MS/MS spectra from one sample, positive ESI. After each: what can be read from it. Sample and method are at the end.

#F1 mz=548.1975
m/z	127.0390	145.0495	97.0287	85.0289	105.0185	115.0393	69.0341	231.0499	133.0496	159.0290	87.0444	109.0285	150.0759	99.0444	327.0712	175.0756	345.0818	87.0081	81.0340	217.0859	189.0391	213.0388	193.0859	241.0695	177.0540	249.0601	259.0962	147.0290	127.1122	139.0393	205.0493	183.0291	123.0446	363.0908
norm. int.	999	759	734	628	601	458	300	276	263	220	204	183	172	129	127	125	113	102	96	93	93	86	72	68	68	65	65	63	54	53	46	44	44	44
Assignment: C23H34NO14+; most likely C23H30O14 as [M+NH4]+. No structure assigned. Retention time: 317 s.
Peak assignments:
- m/z 69.0341 C4H5O+
- m/z 81.0340 C5H5O+
- m/z 85.0289 C4H5O2+
- m/z 87.0081 C3H3O3+
- m/z 87.0444 C4H7O2+
- m/z 97.0287 C5H5O2+
- m/z 99.0444 C5H7O2+
- m/z 105.0185 C3H5O4+
- m/z 109.0285 C6H5O2+
- m/z 115.0393 C5H7O3+
- m/z 123.0446 C7H7O2+
- m/z 127.0390 C6H7O3+
- m/z 127.1122 C8H15O+
- m/z 133.0496 C5H9O4+
- m/z 139.0393 C7H7O3+
- m/z 145.0495 C6H9O4+
- m/z 147.0290 C5H7O5+
- m/z 150.0759 C5H12NO4+
- m/z 159.0290 C6H7O5+
- m/z 175.0756 C11H11O2+
- m/z 177.0540 C10H9O3+
- m/z 183.0291 C8H7O5+
- m/z 189.0391 C7H9O6+
- m/z 193.0859 C11H13O3+
- m/z 205.0493 C11H9O4+
- m/z 213.0388 C9H9O6+
- m/z 217.0859 C13H13O3+
- m/z 231.0499 C9H11O7+
- m/z 249.0601 C9H13O8+
- m/z 259.0962 C15H15O4+
- m/z 327.0712 C14H15O9+
- m/z 345.0818 C14H17O10+

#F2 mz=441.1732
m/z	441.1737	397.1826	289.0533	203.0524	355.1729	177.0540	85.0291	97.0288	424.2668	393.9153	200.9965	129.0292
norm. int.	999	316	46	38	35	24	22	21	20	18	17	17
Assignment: C19H30NaO10+; most likely C19H30O10 as [M+Na]+. No structure assigned. Retention time: 313 s.
Peak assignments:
- m/z 85.0291 C4H5O2+
- m/z 97.0288 C5H5O2+
- m/z 177.0540 C10H9O3+
- m/z 203.0524 C6H12NaO6+
- m/z 289.0533 C9H14NaO9+ (C10H16O lost)
- m/z 355.1729 C16H28NaO7+ (C3H2O3 lost)
- m/z 397.1826 C18H30NaO8+ (CO2 lost)
- m/z 441.1737 C19H30NaO10+ precursor

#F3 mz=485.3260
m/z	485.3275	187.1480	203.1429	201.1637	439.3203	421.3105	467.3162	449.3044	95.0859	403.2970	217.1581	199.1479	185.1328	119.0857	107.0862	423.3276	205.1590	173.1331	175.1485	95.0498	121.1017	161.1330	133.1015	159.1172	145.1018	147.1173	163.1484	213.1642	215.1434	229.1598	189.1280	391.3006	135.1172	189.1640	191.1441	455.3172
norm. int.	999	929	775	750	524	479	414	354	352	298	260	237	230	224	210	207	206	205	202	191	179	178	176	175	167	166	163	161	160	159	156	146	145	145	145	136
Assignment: Level 3: related to the [M+H-H2O]+ ion of arjunic acid, CC1(C)CCC2(C(=O)O)CCC3(C)C(=CCC4C5(C)CC(O)C(O)C(C)(C)C5CCC43C)C2C1O, with +O -H2 (+13.9793 Da). 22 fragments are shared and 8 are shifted. That gives C30H45O5+. The scaffold is a hypothesis. Retention time: 305 s.
Peak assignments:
- m/z 95.0859 C7H11+
- m/z 107.0862 C8H11+
- m/z 119.0857 C9H11+
- m/z 121.1017 C9H13+
- m/z 133.1015 C10H13+
- m/z 135.1172 C10H15+
- m/z 145.1018 C11H13+
- m/z 147.1173 C11H15+
- m/z 159.1172 C12H15+
- m/z 161.1330 C12H17+
- m/z 163.1484 C12H19+
- m/z 173.1331 C13H17+
- m/z 175.1485 C13H19+
- m/z 185.1328 C14H17+
- m/z 187.1480 C14H19+
- m/z 189.1280 C13H17O+
- m/z 189.1640 C14H21+
- m/z 191.1441 C13H19O+
- m/z 201.1637 C15H21+
- m/z 203.1429 C14H19O+
- m/z 205.1590 C14H21O+
- m/z 213.1642 C16H21+
- m/z 215.1434 C15H19O+
- m/z 217.1581 C15H21O+
- m/z 421.3105 C29H41O2+ (CH2O2 + H2O lost)
- m/z 439.3203 C29H43O3+ (CH2O2 lost)
- m/z 449.3044 C30H41O3+ (2 H2O lost)
- m/z 467.3162 C30H43O4+ (H2O lost)
- m/z 485.3275 C30H45O5+ precursor

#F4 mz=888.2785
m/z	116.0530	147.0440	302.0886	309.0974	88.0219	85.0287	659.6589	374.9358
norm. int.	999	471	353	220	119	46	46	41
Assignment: No confident match or formula. Retention time: 322 s.

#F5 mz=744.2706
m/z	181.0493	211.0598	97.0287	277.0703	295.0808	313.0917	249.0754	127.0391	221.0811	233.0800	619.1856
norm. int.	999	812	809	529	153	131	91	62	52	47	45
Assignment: Best ion formula, uncertain: C33H46NO18+. Retention time: 323 s.
Peak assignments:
- m/z 97.0287 C5H5O2+
- m/z 127.0391 C6H7O3+
- m/z 181.0493 C9H9O4+
- m/z 211.0598 C10H11O5+
- m/z 221.0811 C12H13O4+
- m/z 233.0800 C13H13O4+
- m/z 249.0754 C13H13O5+
- m/z 277.0703 C14H13O6+
- m/z 295.0808 C14H15O7+
- m/z 313.0917 C14H17O8+
- m/z 619.1856 C26H35O17+ (C7H11NO lost)

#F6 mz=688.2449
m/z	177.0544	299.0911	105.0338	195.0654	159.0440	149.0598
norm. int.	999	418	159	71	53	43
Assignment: Best ion formula, uncertain: C30H42NO17+. Another ion of the same compound would help confirm this. Retention time: 315 s.
Peak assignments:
- m/z 105.0338 C7H5O+
- m/z 149.0598 C9H9O2+
- m/z 159.0440 C10H7O2+
- m/z 177.0544 C10H9O3+
- m/z 195.0654 C10H11O4+
- m/z 299.0911 C17H15O5+

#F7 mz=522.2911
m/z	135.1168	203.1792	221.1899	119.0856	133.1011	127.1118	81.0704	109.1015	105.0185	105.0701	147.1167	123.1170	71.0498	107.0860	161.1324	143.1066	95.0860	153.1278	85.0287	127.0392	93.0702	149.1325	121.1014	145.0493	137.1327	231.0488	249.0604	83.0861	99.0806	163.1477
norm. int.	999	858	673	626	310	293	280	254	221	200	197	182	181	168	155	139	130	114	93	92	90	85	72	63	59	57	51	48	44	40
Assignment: C24H44NO11+; most likely C24H40O11 as [M+NH4]+. No structure assigned. Retention time: 308 s.
Peak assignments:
- m/z 71.0498 C4H7O+
- m/z 81.0704 C6H9+
- m/z 83.0861 C6H11+
- m/z 85.0287 C4H5O2+
- m/z 93.0702 C7H9+
- m/z 95.0860 C7H11+
- m/z 99.0806 C6H11O+
- m/z 105.0185 C3H5O4+
- m/z 105.0701 C8H9+
- m/z 107.0860 C8H11+
- m/z 109.1015 C8H13+
- m/z 119.0856 C9H11+
- m/z 121.1014 C9H13+
- m/z 123.1170 C9H15+
- m/z 127.0392 C6H7O3+
- m/z 127.1118 C8H15O+
- m/z 133.1011 C10H13+
- m/z 135.1168 C10H15+
- m/z 137.1327 C10H17+
- m/z 143.1066 C8H15O2+
- m/z 145.0493 C6H9O4+
- m/z 147.1167 C11H15+
- m/z 149.1325 C11H17+
- m/z 153.1278 C10H17O+
- m/z 161.1324 C12H17+
- m/z 163.1477 C12H19+
- m/z 203.1792 C15H23+
- m/z 221.1899 C15H25O+
- m/z 249.0604 C9H13O8+

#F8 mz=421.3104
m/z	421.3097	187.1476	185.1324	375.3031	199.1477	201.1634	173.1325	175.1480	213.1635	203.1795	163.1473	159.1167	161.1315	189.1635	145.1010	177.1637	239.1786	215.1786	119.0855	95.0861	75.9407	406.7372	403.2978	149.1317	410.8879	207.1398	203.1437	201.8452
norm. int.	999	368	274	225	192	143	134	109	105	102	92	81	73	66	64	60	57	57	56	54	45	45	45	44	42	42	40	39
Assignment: Ion formula C29H41O2+; adduct and structure open. Retention time: 322 s.
Peak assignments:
- m/z 95.0861 C7H11+
- m/z 119.0855 C9H11+
- m/z 145.1010 C11H13+
- m/z 149.1317 C11H17+
- m/z 159.1167 C12H15+
- m/z 163.1473 C12H19+
- m/z 173.1325 C13H17+
- m/z 175.1480 C13H19+
- m/z 177.1637 C13H21+
- m/z 185.1324 C14H17+
- m/z 187.1476 C14H19+
- m/z 189.1635 C14H21+
- m/z 199.1477 C15H19+
- m/z 201.1634 C15H21+
- m/z 203.1437 C14H19O+
- m/z 203.1795 C15H23+
- m/z 213.1635 C16H21+
- m/z 215.1786 C16H23+
- m/z 239.1786 C18H23+ (C11H18O2 lost)
- m/z 421.3097 C29H41O2+ precursor

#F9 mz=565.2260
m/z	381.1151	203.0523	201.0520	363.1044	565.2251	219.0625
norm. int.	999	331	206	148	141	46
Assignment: C26H38NaO12+; most likely C26H38O12 as [M+Na]+. No structure assigned. Class: Prenol lipids. Retention time: 319 s.
Peak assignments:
- m/z 201.0520 C10H10NaO3+
- m/z 203.0523 C6H12NaO6+
- m/z 219.0625 C10H12NaO4+
- m/z 363.1044 C16H20NaO8+
- m/z 381.1151 C16H22NaO9+ (C10H16O3 lost)
- m/z 565.2251 C26H38NaO12+ precursor

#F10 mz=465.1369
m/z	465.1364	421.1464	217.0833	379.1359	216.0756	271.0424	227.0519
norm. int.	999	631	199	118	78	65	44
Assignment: C20H26NaO11+; most likely C20H26O11 as [M+Na]+. No structure assigned. Retention time: 322 s.
Chance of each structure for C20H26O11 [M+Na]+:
- CC=Cc1cc(OC)c(OC2OC(COC(=O)CC(=O)O)C(O)C(O)C2O)c(OC)c1 (in silico) (18%)
- none of these (82%)
Peak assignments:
- m/z 216.0756 C11H13NaO3+•
- m/z 217.0833 C11H14NaO3+
- m/z 227.0519 C8H12NaO6+
- m/z 271.0424 C9H12NaO8+ (C11H14O3 lost)
- m/z 379.1359 C17H24NaO8+ (C3H2O3 lost)
- m/z 421.1464 C19H26NaO9+ (CO2 lost)
- m/z 465.1364 C20H26NaO11+ precursor

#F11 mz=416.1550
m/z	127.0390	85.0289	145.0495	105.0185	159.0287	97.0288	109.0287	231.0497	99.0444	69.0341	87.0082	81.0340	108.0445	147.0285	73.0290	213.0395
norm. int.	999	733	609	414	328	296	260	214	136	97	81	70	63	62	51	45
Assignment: C18H26NO10+; most likely C18H22O10 as [M+NH4]+. No structure assigned. Retention time: 319 s.
Peak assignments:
- m/z 69.0341 C4H5O+
- m/z 73.0290 C3H5O2+
- m/z 81.0340 C5H5O+
- m/z 85.0289 C4H5O2+
- m/z 87.0082 C3H3O3+
- m/z 97.0288 C5H5O2+
- m/z 99.0444 C5H7O2+
- m/z 105.0185 C3H5O4+
- m/z 109.0287 C6H5O2+
- m/z 127.0390 C6H7O3+
- m/z 145.0495 C6H9O4+
- m/z 147.0285 C5H7O5+
- m/z 159.0287 C6H7O5+
- m/z 213.0395 C9H9O6+
- m/z 231.0497 C9H11O7+ (C9H15NO3 lost)

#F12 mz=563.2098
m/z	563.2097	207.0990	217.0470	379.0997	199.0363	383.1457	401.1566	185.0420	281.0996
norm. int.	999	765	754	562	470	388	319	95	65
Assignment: C26H36NaO12+; most likely C26H36O12 as [M+Na]+. No structure assigned. Class: Prenol lipids. Retention time: 307 s.
Chance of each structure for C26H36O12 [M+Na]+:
- C=CC1C(OC2OC(CO)C(O)C(O)C2O)OC=C2C(=O)OC(OC(=O)C(C)=CCCC(C)=CCO)CC21 (18%)
- CC(=CCO)CCC=C(C)C(=O)OCC1=CCC2(O)C(C=O)=COC(OC3OC(CO)C(O)C(O)C3O)C12 (in silico) (12%)
- Menthiafolin, C=CC1C(OC2OC(CO)C(O)C(O)C2O)OC=C2C(=O)OC(OC(=O)C(C)=CCCC(C)(O)C=C)CC21 (4%)
- none of these (66%)
Peak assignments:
- m/z 185.0420 C6H10NaO5+
- m/z 199.0363 C10H8NaO3+
- m/z 207.0990 C10H16NaO3+
- m/z 217.0470 C10H10NaO4+
- m/z 281.0996 C12H18NaO6+
- m/z 379.0997 C16H20NaO9+ (C10H16O3 lost)
- m/z 383.1457 C20H24NaO6+ (C6H12O6 lost)
- m/z 401.1566 C20H26NaO7+ (C6H10O5 lost)
- m/z 563.2097 C26H36NaO12+ precursor

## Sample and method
Sample origin: Rotheca myricoides
Instrument: Orbitrap Fusion
Material: stem
Setting: botanical garden, adult live plants
Project: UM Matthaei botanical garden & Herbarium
